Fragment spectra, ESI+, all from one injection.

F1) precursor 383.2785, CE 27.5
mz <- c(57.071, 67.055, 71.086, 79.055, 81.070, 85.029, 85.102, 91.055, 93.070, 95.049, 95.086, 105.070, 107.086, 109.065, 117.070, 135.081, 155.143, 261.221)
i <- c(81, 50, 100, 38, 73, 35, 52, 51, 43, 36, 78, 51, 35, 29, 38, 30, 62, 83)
ann <- c("C4H9+", "C5H7+", "C5H11+", "C6H7+", "C6H9+", "C4H5O2+", "C6H13+", "C7H7+", "C7H9+", "C6H7O+", "C7H11+", "C8H9+", "C8H11+", "C7H9O+", "C9H9+", "C9H11O+", "C10H19O+", "C18H29O+")
Annotation: The ion is C22H39O5+.
Possible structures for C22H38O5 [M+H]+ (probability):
  misoprostol, CCCCC(C)(O)CC=CC1C(O)CC(=O)C1CCCCCCC(=O)OC (14%)
  Unoprostone, CCCCCCCC(=O)CCC1C(O)CC(O)C1CC=CCCCC(=O)O (4%)
  something else (82%)

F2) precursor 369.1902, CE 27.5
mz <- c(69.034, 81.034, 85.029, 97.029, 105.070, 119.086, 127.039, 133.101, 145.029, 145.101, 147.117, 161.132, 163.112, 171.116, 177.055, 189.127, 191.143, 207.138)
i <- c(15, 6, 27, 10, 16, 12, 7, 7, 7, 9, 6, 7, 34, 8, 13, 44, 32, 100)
ann <- c("C4H5O+", "C5H5O+", "C4H5O2+", "C5H5O2+", "C8H9+", "C9H11+", "C6H7O3+", "C10H13+", "C9H5O2+", "C11H13+", "C11H15+", "C12H17+", "C11H15O+", "C13H15+", "C10H9O3+", "C13H17O+", "C13H19O+", "C13H19O2+")
Annotation: The ion is C19H29O7+.

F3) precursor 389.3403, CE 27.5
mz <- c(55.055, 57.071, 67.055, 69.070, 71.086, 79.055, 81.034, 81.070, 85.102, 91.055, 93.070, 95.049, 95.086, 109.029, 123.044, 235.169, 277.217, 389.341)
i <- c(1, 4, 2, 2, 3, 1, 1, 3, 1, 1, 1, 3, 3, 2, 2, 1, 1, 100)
ann <- c("C4H7+", "C4H9+", "C5H7+", "C5H9+", "C5H11+", "C6H7+", "C5H5O+", "C6H9+", "C6H13+", "C7H7+", "C7H9+", "C6H7O+", "C7H11+", "C6H5O2+", "C7H7O2+", "C15H23O2+", "C18H29O2+", "C26H45O2+ (precursor)")
Annotation: The ion is C26H45O2+.

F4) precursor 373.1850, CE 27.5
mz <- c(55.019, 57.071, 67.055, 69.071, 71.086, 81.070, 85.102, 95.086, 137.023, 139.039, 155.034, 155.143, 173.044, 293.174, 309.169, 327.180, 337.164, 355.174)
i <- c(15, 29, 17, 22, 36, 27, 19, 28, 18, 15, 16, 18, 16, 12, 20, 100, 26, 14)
ann <- c("C3H3O+", "C4H9+", "C5H7+", "C5H9+", "C5H11+", "C6H9+", "C6H13+", "C7H11+", "C7H5O3+", "C7H7O3+", "C7H7O4+", "C10H19O+", "C7H9O5+", "C17H25O4+", "C17H25O5+", "C17H27O6+", "C18H25O6+", "C18H27O7+")
Annotation: C18H29O8+; most likely C18H28O8 as [M+H]+. No structure assigned.
Possible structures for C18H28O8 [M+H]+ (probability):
  CCCCCCCCCCC1CC2(OC(=O)C(O)C2(O)C(=O)O)C(=O)O1 (35%)
  something else (65%)

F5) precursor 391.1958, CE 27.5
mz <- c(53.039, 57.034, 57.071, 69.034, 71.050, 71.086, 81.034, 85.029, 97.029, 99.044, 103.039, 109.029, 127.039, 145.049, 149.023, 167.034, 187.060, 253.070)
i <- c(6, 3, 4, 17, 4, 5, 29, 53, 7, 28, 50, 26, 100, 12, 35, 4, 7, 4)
ann <- c("C4H5+", NA, NA, "C4H5O+", "C4H7O+", "C5H11+", "C5H5O+", "C4H5O2+", "C5H5O2+", "C5H7O2+", "C4H7O3+", "C6H5O2+", "C6H7O3+", "C6H9O4+", "C8H5O3+", NA, "C8H11O5+", NA)
Annotation: The ion is C18H31O9+.

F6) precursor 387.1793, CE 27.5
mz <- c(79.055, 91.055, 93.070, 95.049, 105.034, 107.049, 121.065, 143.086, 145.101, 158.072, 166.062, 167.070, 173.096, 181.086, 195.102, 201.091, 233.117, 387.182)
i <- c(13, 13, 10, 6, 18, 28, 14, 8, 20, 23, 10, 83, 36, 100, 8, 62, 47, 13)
ann <- c("C6H7+", "C7H7+ benzyl/tropylium", "C7H9+", "C6H7O+", NA, "C7H7O+", "C8H9O+", "C11H11+", "C11H13+", "C11H10O+•", "C9H10O3+•", "C9H11O3+", "C12H13O+", "C10H13O3+", "C11H15O3+", "C13H13O2+", "C14H17O3+", "C22H27O6+ (precursor)")
Annotation: Level 2: Fragransin B2 | C22H28O7 | [M+H-H2O]+ | COc1cc(C2OC(c3cc(OC)c(O)c(OC)c3)C(C)C2C)cc(OC)c1O.

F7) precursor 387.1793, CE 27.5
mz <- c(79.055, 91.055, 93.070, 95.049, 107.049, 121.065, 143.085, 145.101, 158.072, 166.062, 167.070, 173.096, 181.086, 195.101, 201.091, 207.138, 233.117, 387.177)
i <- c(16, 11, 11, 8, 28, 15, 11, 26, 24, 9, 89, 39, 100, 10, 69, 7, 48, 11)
ann <- c("C6H7+", "C7H7+ benzyl/tropylium", "C7H9+", "C6H7O+", "C7H7O+", "C8H9O+", "C11H11+", "C11H13+", "C11H10O+•", NA, "C9H11O3+", "C12H13O+", "C10H13O3+", "C11H15O3+", "C13H13O2+", NA, "C14H17O3+", "C22H27O6+ (precursor)")
Annotation: [M+H-H2O]+, C22H28O7, COc1cc(C2OC(c3cc(OC)c(O)c(OC)c3)C(C)C2C)cc(OC)c1O, Fragransin B2 [level 2] Regioisomers cannot be ruled out by MS2.

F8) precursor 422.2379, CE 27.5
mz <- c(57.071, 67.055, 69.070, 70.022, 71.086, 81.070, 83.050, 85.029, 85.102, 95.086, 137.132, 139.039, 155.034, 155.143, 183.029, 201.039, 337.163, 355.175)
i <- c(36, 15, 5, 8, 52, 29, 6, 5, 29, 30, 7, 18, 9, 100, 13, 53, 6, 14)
ann <- c("C4H9+", "C5H7+", "C5H9+", NA, "C5H11+", "C6H9+", "C5H7O+", "C4H5O2+", "C6H13+", "C7H11+", "C10H17+", "C7H7O3+", "C7H7O4+", "C10H19O+", "C8H7O5+", "C8H9O6+", NA, "C18H27O7+")
Annotation: C19H36NO9+; most likely C19H32O9 as [M+NH4]+. No structure assigned.

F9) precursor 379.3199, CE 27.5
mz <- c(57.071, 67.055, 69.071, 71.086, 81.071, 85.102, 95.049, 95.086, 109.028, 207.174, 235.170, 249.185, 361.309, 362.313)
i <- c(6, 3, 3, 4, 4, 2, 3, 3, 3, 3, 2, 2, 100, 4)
ann <- c("C4H9+", NA, NA, NA, "C6H9+", NA, NA, NA, NA, NA, NA, NA, "C24H41O2+", NA)
Annotation: C24H43O3+; most likely C24H42O3 as [M+H]+. No structure assigned.
Possible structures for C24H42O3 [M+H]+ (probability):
  11-(5-nonylfuran-2-yl)undecanoic acid, CCCCCCCCCc1ccc(CCCCCCCCCCC(=O)O)o1 (30%)
  CCCCCCCCCC(=O)c1ccc(C(O)CCCCCCCCC)o1 (in silico) (5%)
  something else (65%)

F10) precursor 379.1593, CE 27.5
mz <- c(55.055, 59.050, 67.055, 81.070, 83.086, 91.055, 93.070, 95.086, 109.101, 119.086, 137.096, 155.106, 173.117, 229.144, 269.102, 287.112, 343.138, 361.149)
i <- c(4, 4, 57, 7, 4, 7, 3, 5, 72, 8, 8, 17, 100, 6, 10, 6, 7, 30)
ann <- c("C4H7+", NA, "C5H7+", "C6H9+", "C6H11+", "C7H7+", NA, "C7H11+", "C8H13+", "C9H11+", "C9H13O+", "C9H15O2+", "C9H17O3+", "C12H21O4+", "C13H17O6+", "C13H19O7+", "C16H23O8+", "C16H25O9+")
Annotation: Best ion formula, uncertain: C16H27O10+.

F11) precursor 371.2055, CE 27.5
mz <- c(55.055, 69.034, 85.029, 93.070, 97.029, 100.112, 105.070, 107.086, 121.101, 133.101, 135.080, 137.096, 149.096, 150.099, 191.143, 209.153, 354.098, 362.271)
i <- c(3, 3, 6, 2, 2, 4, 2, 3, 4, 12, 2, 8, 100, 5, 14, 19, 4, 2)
ann <- c(NA, NA, "C4H5O2+", NA, NA, NA, NA, NA, NA, "C10H13+", NA, "C9H13O+", "C10H13O+", NA, "C13H19O+", "C13H21O2+", NA, NA)
Annotation: The ion is C19H31O7+.

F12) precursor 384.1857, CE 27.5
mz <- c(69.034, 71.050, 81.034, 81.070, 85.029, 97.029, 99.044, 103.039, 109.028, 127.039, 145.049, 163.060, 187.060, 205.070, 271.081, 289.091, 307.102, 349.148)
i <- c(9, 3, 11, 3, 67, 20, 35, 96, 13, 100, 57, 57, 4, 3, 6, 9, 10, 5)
ann <- c("C4H5O+", NA, "C5H5O+", NA, "C4H5O2+", "C5H5O2+", "C5H7O2+", "C4H7O3+", "C6H5O2+", "C6H7O3+", "C6H9O4+", "C6H11O5+", "C8H11O5+", NA, "C12H15O7+", "C12H17O8+", "C12H19O9+", NA)
Annotation: C15H30NO10+; most likely C15H26O10 as [M+NH4]+. No structure assigned. Likely class: Saccharolipids.
Possible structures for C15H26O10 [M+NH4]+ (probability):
  CC(C)OC1OC(COC(=O)CC(C)(O)CC(=O)O)C(O)C(O)C1O (22%)
  CC(C)OC1OC(CO)C(OC(=O)CC(C)(O)CC(=O)O)C(O)C1O (13%)
  something else (65%)

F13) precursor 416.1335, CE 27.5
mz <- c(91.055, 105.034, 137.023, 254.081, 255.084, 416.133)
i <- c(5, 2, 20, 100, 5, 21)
ann <- c("C7H7+", NA, "C7H5O3+", "C15H12NO3+", NA, "C21H22NO8+ (precursor)")
Annotation: The ion is C21H22NO8+.

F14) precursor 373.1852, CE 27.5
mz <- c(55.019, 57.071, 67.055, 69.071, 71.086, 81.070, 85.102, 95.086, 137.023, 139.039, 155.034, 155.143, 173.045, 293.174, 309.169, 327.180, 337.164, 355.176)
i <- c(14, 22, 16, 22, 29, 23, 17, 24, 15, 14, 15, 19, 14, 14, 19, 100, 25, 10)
ann <- c("C3H3O+", "C4H9+", "C5H7+", "C5H9+", "C5H11+", "C6H9+", "C6H13+", "C7H11+", "C7H5O3+", "C7H7O3+", "C7H7O4+", "C10H19O+", "C7H9O5+", NA, "C17H25O5+", "C17H27O6+", "C18H25O6+", "C18H27O7+")
Annotation: C18H29O8+; most likely C18H28O8 as [M+H]+. No structure assigned.
Possible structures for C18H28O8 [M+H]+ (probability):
  CCCCCCCCCCC1CC2(OC(=O)C(O)C2(O)C(=O)O)C(=O)O1 (35%)
  something else (65%)

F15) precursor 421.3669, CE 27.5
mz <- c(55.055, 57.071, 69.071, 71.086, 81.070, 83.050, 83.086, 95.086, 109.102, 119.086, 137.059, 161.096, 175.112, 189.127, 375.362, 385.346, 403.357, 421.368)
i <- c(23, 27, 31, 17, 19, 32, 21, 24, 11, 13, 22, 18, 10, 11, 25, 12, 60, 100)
ann <- c("C4H7+", "C4H9+", "C5H9+", "C5H11+", "C6H9+", "C5H7O+", "C6H11+", "C7H11+", "C8H13+", "C9H11+", "C8H9O2+", "C11H13O+", "C12H15O+", "C13H17O+", "C26H47O+", "C27H45O+", "C27H47O2+", "C27H49O3+ (precursor)")
Annotation: The ion is C27H49O3+.

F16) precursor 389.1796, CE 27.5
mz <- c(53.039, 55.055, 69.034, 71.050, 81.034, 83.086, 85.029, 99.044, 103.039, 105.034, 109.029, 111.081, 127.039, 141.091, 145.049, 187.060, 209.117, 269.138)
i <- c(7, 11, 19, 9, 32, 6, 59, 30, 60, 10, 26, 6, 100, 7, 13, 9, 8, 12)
ann <- c("C4H5+", "C4H7+", "C4H5O+", "C4H7O+", "C5H5O+", "C6H11+", "C4H5O2+", "C5H7O2+", "C4H7O3+", "C7H5O+", "C6H5O2+", "C7H11O+", "C6H7O3+", "C8H13O2+", "C6H9O4+", "C8H11O5+", "C12H17O3+", "C14H21O5+")
Annotation: The ion is C18H29O9+.

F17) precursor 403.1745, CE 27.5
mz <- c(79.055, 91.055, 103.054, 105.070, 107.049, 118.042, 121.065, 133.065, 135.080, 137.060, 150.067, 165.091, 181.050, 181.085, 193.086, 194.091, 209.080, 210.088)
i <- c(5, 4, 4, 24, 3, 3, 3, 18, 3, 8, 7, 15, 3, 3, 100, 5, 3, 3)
ann <- c("C6H7+", "C7H7+", "C8H7+", "C8H9+", NA, NA, NA, "C9H9O+", NA, "C8H9O2+", NA, "C10H13O2+", NA, NA, "C11H13O3+", NA, NA, NA)
Annotation: The ion is C22H27O7+.

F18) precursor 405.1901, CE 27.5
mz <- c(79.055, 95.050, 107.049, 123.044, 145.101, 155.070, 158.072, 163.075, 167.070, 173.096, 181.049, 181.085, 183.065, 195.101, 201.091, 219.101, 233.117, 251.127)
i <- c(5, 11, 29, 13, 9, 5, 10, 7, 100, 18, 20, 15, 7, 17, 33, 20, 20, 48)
ann <- c(NA, "C6H7O+", "C7H7O+", "C7H7O2+", "C11H13+", "C8H11O3+ (*c1cc(OC)c(O)c(OC)c1)", NA, "C10H11O2+", "C9H11O3+", "C12H13O+", "C9H9O4+", "C10H13O3+", "C9H11O4+", "C11H15O3+", "C13H13O2+", "C13H15O3+", "C14H17O3+", "C14H19O4+ (*C1OC(c2cc(OC)c(O)c(OC)c2)C(C)C1C)")
Annotation: Putatively Fragransin B2 (C22H28O7, [M+H]+): C1(c2cc(OC)c(O)c(OC)c2)OC(c2cc(OC)c(O)c(OC)c2)C(C)C1C.

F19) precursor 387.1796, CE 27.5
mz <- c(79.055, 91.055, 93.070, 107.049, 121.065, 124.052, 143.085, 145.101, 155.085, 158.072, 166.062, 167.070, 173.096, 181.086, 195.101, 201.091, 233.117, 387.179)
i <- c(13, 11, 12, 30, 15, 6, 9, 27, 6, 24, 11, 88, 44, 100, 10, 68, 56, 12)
ann <- c("C6H7+", "C7H7+ benzyl/tropylium", "C7H9+", "C7H7O+", "C8H9O+", NA, "C11H11+", "C11H13+", "C12H11+", "C11H10O+•", "C9H10O3+•", "C9H11O3+", "C12H13O+", "C10H13O3+", "C11H15O3+", "C13H13O2+", "C14H17O3+", "C22H27O6+ (precursor)")
Annotation: Fragransin B2, C22H28O7, [M+H-H2O]+, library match (level 2). SMILES COc1cc(C2OC(c3cc(OC)c(O)c(OC)c3)C(C)C2C)cc(OC)c1O.

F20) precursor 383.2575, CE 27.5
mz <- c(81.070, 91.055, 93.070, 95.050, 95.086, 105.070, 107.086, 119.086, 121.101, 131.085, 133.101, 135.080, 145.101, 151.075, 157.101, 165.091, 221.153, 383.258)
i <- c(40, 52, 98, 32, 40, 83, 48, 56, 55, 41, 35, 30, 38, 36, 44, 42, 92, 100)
ann <- c("C6H9+", "C7H7+", "C7H9+", "C6H7O+", "C7H11+", "C8H9+", "C8H11+", "C9H11+", "C9H13+", "C10H11+", "C10H13+", "C9H11O+", "C11H13+", NA, "C12H13+", NA, NA, "C25H35O3+ (precursor)")
Annotation: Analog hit: 5-[2-(furan-3-yl)ethyl]-8-hydroxy-5,6,8a-trimethyl-3,4,4a,6,7,8-hexahydronaphthalene-1-carboxylic acid | CC1CC(O)C2(C)C(C(=O)O)=CCCC2C1(C)CCc1ccoc1 | [M+H-H2O]+ | delta +68.0626 | +C5H8. Ion formula C25H35O3+. The scaffold is a hypothesis.

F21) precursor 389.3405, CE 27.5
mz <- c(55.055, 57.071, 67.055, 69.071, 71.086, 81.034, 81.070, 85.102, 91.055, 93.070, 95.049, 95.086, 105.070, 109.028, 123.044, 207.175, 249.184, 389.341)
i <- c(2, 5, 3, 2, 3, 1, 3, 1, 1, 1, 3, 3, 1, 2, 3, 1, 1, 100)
ann <- c("C4H7+", "C4H9+", "C5H7+", "C5H9+", "C5H11+", "C5H5O+", "C6H9+", "C6H13+", "C7H7+", "C7H9+", "C6H7O+", "C7H11+", "C8H9+", "C6H5O2+", "C7H7O2+", "C14H23O+", "C16H25O2+", "C26H45O2+ (precursor)")
Annotation: The ion is C26H45O2+.

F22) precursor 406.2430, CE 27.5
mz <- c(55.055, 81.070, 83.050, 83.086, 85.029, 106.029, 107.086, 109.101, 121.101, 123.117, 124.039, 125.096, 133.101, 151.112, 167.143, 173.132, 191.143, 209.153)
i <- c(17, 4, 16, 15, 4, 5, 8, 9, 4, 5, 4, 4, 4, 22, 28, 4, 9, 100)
ann <- c("C4H7+", NA, "C5H7O+", "C6H11+", "C4H5O2+", NA, "C8H11+", "C8H13+", "C9H13+", "C9H15+", NA, "C8H13O+", NA, "C10H15O+", "C11H19O+", "C13H17+", "C13H19O+", "C13H21O2+")
Annotation: C19H36NO8+; most likely C19H32O8 as [M+NH4]+. No structure assigned.

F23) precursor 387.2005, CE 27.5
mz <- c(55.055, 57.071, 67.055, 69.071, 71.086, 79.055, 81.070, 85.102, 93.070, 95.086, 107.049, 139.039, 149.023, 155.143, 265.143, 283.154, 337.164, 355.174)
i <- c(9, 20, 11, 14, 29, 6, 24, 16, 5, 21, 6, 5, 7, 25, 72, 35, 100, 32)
ann <- c("C4H7+", "C4H9+", "C5H7+", "C5H9+", "C5H11+", "C6H7+", "C6H9+", "C6H13+", "C7H9+", "C7H11+", "C7H7O+", "C7H7O3+", "C8H5O3+", "C10H19O+", "C15H21O4+", "C15H23O5+", "C18H25O6+", "C18H27O7+")
Annotation: C19H31O8+; most likely C19H30O8 as [M+H]+. No structure assigned.

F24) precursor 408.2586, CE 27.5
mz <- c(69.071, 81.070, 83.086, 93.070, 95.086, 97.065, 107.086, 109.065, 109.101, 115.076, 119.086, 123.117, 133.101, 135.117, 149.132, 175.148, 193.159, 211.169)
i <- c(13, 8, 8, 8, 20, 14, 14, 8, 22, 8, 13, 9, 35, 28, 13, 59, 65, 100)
ann <- c("C5H9+", "C6H9+", "C6H11+", "C7H9+", "C7H11+", "C6H9O+", "C8H11+", "C7H9O+", "C8H13+", NA, "C9H11+", "C9H15+", "C10H13+", "C10H15+", "C11H17+", "C13H19+", "C13H21O+", "C13H23O2+")
Annotation: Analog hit: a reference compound | CC(=O)CCC1=C(C)C(OC2OC(CO)C(O)C(O)C2O)C(O)CC1(C)C | [M+NH4]+ | delta +2.0157 | +H2. Ion C19H38NO8+, neutral C19H34O8. Treat the relationship as a lead only.

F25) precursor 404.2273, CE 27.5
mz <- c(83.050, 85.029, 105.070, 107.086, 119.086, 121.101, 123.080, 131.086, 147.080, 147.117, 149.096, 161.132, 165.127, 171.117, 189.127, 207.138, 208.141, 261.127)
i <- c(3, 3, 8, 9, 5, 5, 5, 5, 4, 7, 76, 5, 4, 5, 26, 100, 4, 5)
ann <- c(NA, NA, "C8H9+", "C8H11+", "C9H11+", "C9H13+", "C8H11O+", "C10H11+", NA, "C11H15+", "C10H13O+", "C12H17+", "C11H17O+", "C13H15+", "C13H17O+", "C13H19O2+", NA, NA)
Annotation: C19H34NO8+; most likely C19H30O8 as [M+NH4]+. No structure assigned.

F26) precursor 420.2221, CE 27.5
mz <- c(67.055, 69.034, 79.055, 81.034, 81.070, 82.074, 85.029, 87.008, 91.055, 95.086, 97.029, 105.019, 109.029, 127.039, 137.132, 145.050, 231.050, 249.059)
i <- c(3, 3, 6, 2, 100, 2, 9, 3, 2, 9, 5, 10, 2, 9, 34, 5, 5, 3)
ann <- c(NA, NA, "C6H7+", NA, "C6H9+", NA, "C4H5O2+", NA, NA, "C7H11+", "C5H5O2+", "C3H5O4+", NA, "C6H7O3+", "C10H17+", "C6H9O4+", "C9H11O7+", NA)
Annotation: C19H34NO9+; most likely C19H30O9 as [M+NH4]+. No structure assigned.
Possible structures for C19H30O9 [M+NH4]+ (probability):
  C=CC(C)(CCC=C(C)C)OC1OC(COC(=O)CC(=O)O)C(O)C(O)C1O (44%)
  CC(C)=CCCC(C)=CCOC1OC(COC(=O)CC(=O)O)C(O)C(O)C1O (33%)
  something else (23%)

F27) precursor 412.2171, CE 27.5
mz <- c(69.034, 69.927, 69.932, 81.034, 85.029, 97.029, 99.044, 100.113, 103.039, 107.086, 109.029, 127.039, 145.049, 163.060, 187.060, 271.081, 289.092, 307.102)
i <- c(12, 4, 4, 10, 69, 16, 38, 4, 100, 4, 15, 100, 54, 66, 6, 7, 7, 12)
ann <- c("C4H5O+", NA, NA, "C5H5O+", "C4H5O2+", "C5H5O2+", "C5H7O2+", NA, "C4H7O3+", NA, "C6H5O2+", "C6H7O3+", "C6H9O4+", "C6H11O5+", "C8H11O5+", NA, NA, NA)
Annotation: C17H34NO10+; most likely C17H30O10 as [M+NH4]+. No structure assigned.
Possible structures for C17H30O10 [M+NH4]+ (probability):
  CCCC(C)OC1OC(COC(=O)CC(C)(O)CC(=O)O)C(O)C(O)C1O (24%)
  CC(C)CCOC1OC(COC(=O)CC(C)(O)CC(=O)O)C(O)C(O)C1O (in silico) (3%)
  something else (73%)

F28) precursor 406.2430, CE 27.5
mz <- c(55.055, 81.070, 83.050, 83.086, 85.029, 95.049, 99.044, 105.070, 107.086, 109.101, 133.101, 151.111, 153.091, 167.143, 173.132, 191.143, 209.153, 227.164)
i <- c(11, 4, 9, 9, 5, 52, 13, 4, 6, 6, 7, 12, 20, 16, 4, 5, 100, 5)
ann <- c("C4H7+", "C6H9+", "C5H7O+", "C6H11+", "C4H5O2+", "C6H7O+", "C5H7O2+", NA, "C8H11+", "C8H13+", "C10H13+", "C10H15O+", "C9H13O2+", "C11H19O+", "C13H17+", "C13H19O+", "C13H21O2+", "C13H23O3+")
Annotation: C19H36NO8+; most likely C19H32O8 as [M+NH4]+. No structure assigned.

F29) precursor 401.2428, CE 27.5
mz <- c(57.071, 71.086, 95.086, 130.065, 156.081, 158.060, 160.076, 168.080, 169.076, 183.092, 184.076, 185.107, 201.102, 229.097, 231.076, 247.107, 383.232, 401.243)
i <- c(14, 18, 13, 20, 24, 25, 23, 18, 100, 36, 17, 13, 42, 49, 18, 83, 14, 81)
ann <- c("C4H9+", "C5H11+", "C7H11+", "C9H8N+", "C11H10N+", "C10H8NO+", "C10H10NO+", "C12H10N+", "C11H9N2+", "C12H11N2+", "C12H10NO+", "C12H13N2+", "C12H13N2O+", "C13H13N2O2+", "C12H11N2O3+", "C13H15N2O3+", "C23H31N2O3+", "C23H33N2O4+ (precursor)")
Annotation: C23H33N2O4+; most likely C23H32N2O4 as [M+H]+. No structure assigned.

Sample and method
Source given for the study: Houttuynia cordata
MS platform: Q Exactive
Data set: Reference metabolome of Houttuynia cordata, several tissues, redundant spectra removed
